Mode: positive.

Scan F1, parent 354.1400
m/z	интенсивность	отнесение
81.0337	114	C5H5O+
85.0285	805	C4H5O2+
87.0077	197	C3H3O3+
97.0285	649	C5H5O2+
99.0440	191	C5H7O2+
105.0183	505	C3H5O4+
108.0445	187
109.0285	341	C6H5O2+
126.0551	111
127.0390	1000	C6H7O3+
128.0437	85
145.0496	525	C6H9O4+
159.0289	281	C6H7O5+
185.0450	54	C8H9O5+
191.0680	256
192.0742	57
193.0840	117
231.0503	176
248.0804	57
Best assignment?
Ion C13H24NO10+, likely [M+NH4]+ of C13H20O10; structure open. (p = 0.97). It comes off at 1.8 min.

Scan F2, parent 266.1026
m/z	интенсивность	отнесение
84.0445	328	C4H6NO+
91.0543	375	C7H7+ benzyl/tropylium
102.0550	218	C4H8NO2+
130.0499	1000	C5H8NO3+
131.0536	62
148.0604	347	C5H10NO4+ (piece *NC(CCC(=O)O)C(=O)O)
Best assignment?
Neutral formula C13H15NO5 ([M+H]+); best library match N-Phenylacetylglutamic acid, SMILES O=C(O)CCC(NC(=O)Cc1ccccc1)C(=O)O. Class: Carboxylic acids and derivatives. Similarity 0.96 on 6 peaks. It comes off at 2.1 min.

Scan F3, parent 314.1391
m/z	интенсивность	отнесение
84.9605	46
93.0707	53	C7H9+
121.0649	317	C8H9O+
123.1176	63	C9H15+
145.0286	222	C9H5O2+
177.0547	1000	C10H9O3+
178.0606	194
195.1410	49
232.9281	365
250.9391	271
314.1385	199	precursor
Identity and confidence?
The ion is C18H20NO4+. Class: Phenols. (p = 1.00). It comes off at 3.1 min.

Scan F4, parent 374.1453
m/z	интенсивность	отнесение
81.0337	75	C5H5O+
85.0285	109	C4H5O2+
97.0285	244	C5H5O2+
99.0440	53	C5H7O2+
101.0234	213	C4H5O3+
109.0284	181	C6H5O2+
119.0339	1000	C4H7O4+
120.0374	46
127.0390	267	C6H7O3+
145.0496	159	C6H9O4+
173.0446	129	C7H9O5+
245.0653	55	C10H13O7+
Annotation?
Ion C16H24NO9+, likely [M+NH4]+ of C16H20O9; structure open. (p = 0.89). It comes off at 2.8 min.
Chance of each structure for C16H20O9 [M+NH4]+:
- COC(=O)CC(=O)OCC1OC(Oc2ccccc2)C(O)C(O)C1O (in silico), p=0.16
- not listed, p=0.84

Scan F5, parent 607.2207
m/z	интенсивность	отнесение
153.0523	877	C6H10NaO3+
185.0451	120	C8H9O5+
223.0127	54
267.0027	49
315.1044	1000	C12H20NaO8+
316.1084	188
What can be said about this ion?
The ion is C24H40NaO16+. (p = 0.97). It comes off at 0.6 min.

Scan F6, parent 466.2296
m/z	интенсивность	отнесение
81.0344	98	C5H5O+
81.0707	239	C6H9+
85.0285	467	C4H5O2+
87.0084	92	C3H3O3+
89.0603	62	C4H9O2+
95.0861	56	C7H11+
97.0295	351
105.0185	391	C3H5O4+
105.0711	80
107.0866	68	C8H11+
109.0286	416	C6H5O2+
113.0235	522	C5H5O3+
121.1026	69
123.1169	998	C9H15+
124.1213	104
127.0389	626	C6H7O3+
140.0695	70
145.0510	112
147.1169	630	C11H15+
148.1214	86
165.1277	1000	C11H17O+
183.1400	183
194.0475	346
231.0509	137	C9H11O7+
239.0588	252	C14H9NO3+•
305.1349	425
386.9243	57
447.3514	69
What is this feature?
The ion is C20H36NO11+. (p = 1.00). It comes off at 3.0 min.

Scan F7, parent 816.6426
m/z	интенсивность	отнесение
81.0701	80	C6H9+
83.0858	50	C6H11+
85.1013	158	C6H13+
87.0441	120	C4H7O2+
89.0598	1000	C4H9O2+
95.0855	61	C7H11+
97.1013	91	C7H13+
111.1167	49	C8H15+
117.0909	136	C6H13O2+
131.0718	44
133.0860	660	C6H13O3+
177.1122	169	C8H17O4+
299.1276	51	C18H19O4+
447.3474	60	C28H47O4+
Best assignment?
Ion C42H90NO13+, likely [M+NH4]+ of C42H86O13; structure open. Class: Organooxygen compounds. (p = 0.95). It comes off at 6.2 min.
Chance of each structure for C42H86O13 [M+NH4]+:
- CCCCCCCCCCCCCCCCCCOCCOCCOCCOCCOCCOCCOCCOCCOCCOCCOCCOCCO, p=0.30
- not listed, p=0.70

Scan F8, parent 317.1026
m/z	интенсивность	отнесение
145.0299	98
167.0341	1000	C8H7O4+
168.0397	101
177.0549	255	C10H9O3+
219.1150	40
317.1026	471	precursor
Identity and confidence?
Ion C17H17O6+, likely [M+H]+ of C17H16O6; structure open. (p = 0.99). It comes off at 2.9 min.
Chance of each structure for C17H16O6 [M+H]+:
- COc1cc(O)c(C(=O)C=Cc2ccc(O)c(OC)c2)c(O)c1, p=0.10
- Eriodictyol 7,3'-dimethyl ether, COc1cc(O)c2c(c1)OC(c1ccc(O)c(OC)c1)CC2=O, p=0.08
- not listed, p=0.82

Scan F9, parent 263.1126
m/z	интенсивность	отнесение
83.0494	180	C5H7O+
85.0285	262	C4H5O2+
97.0285	74	C5H5O2+
101.0598	1000	C5H9O2+
102.0642	58
127.0391	75	C6H7O3+
145.0500	69	C6H9O4+
177.0573	128
241.0063	45
Annotation?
Ion C11H19O7+, likely [M+H]+ of C11H18O7; structure open. (p = 0.98). It comes off at 1.1 min.

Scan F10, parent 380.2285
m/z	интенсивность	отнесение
81.0700	218	C6H9+
83.0864	57	C6H11+
85.0285	286	C4H5O2+
95.0864	65	C7H11+
97.0285	211	C5H5O2+
99.0447	48	C5H7O2+
105.0184	166	C3H5O4+
105.0698	142	C8H9+
107.0866	67	C8H11+
108.0455	56
109.0283	112	C6H5O2+
119.0867	62
121.1012	166	C9H13+
123.1168	1000	C9H15+
124.1202	124
127.0390	342	C6H7O3+
137.1340	62
145.0495	165	C6H9O4+
147.1168	653	C11H15+
148.1220	89
159.0289	104	C6H7O5+
165.1274	664	C11H17O+
166.1312	96
183.1382	139	C11H19O2+
219.0994	94
231.0530	61
What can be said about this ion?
Ion C17H34NO8+, likely [M+NH4]+ of C17H30O8; structure open. Class: Fatty Acyls. Another ion of the same compound would help confirm this. (p = 0.91). It comes off at 2.7 min.

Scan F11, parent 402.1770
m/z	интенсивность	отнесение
81.0342	58	C5H5O+
85.0292	90	C4H5O2+
97.0286	128	C5H5O2+
99.0453	63
101.0245	244
109.0286	118	C6H5O2+
119.0339	1000	C4H7O4+
120.0382	56
127.0388	247	C6H7O3+
145.0515	65
173.0471	74
232.9318	72
245.0689	85
Which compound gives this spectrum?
Ion C18H28NO9+, likely [M+NH4]+ of C18H24O9; structure open. (p = 1.00). It comes off at 3.2 min.
Chance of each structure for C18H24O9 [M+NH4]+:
- COC(=O)CC(=O)OCC1OC(OCCc2ccccc2)C(O)C(O)C1O (in silico), p=0.19
- not listed, p=0.81

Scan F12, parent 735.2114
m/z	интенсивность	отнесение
185.0421	274	C6H10NaO5+
217.0474	63	C10H10NaO4+
218.0464	42
379.1000	1000	C16H20NaO9+
380.0972	680
381.1009	74
Which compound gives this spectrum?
The ion is C32H40NaO18+. (p = 0.93). It comes off at 1.9 min.

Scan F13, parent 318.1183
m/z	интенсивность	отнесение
85.0286	109	C4H5O2+
95.0492	130	C6H7O+
121.0285	77	C7H5O2+
139.0391	1000	C7H7O3+
140.0424	82
What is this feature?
The ion is C13H20NO8+. Class: Organooxygen compounds. (p = 1.00). It comes off at 0.8 min.

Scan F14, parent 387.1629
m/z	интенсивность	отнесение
89.0598	213	C4H9O2+
133.0859	106	C6H13O3+
155.0704	69	C8H11O3+
225.1098	1000	C10H18NaO4+
226.1140	152
227.0915	91	C11H15O5+
227.1254	103	C10H20NaO4+
387.1630	244	precursor
Best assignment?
Ion C16H28NaO9+, likely [M+Na]+ of C16H28O9; structure open. (p = 0.91). It comes off at 1.8 min.

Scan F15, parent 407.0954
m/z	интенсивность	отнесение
128.1090	68
153.0199	57
159.0419	299	C8H8NaO2+
167.0339	94	C8H7O4+
227.0565	163
247.0943	137	C12H16NaO4+
271.0148	45
271.0423	1000	C9H12NaO8+
272.0504	141
363.1115	76
407.0938	365	precursor
Which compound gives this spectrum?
Ion C17H20NaO10+, likely [M+Na]+ of C17H20O10; structure open. Class: Organooxygen compounds. (p = 0.97). It comes off at 2.6 min.

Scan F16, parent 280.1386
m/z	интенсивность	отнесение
83.0494	215	C5H7O+
85.0286	307	C4H5O2+
97.0285	80	C5H5O2+
101.0599	1000	C5H9O2+
102.0643	58
127.0391	109	C6H7O3+
145.0497	159	C6H9O4+
200.9219	53
228.9181	52
Best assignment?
Ion C11H22NO7+, likely [M+NH4]+ of C11H18O7; structure open. (p = 0.94). It comes off at 1.1 min.

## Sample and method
Sample origin: Zea mays with Bacillus subtilis
Mass spectrometer: Q-Exactive
Preparation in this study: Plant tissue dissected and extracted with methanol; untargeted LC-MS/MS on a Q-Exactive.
Extract: methanol
Treatment: Bacillus subtilis inoculation
Material: corn plant tissue
Dataset: Corn-Bacillus Interaction V
Repository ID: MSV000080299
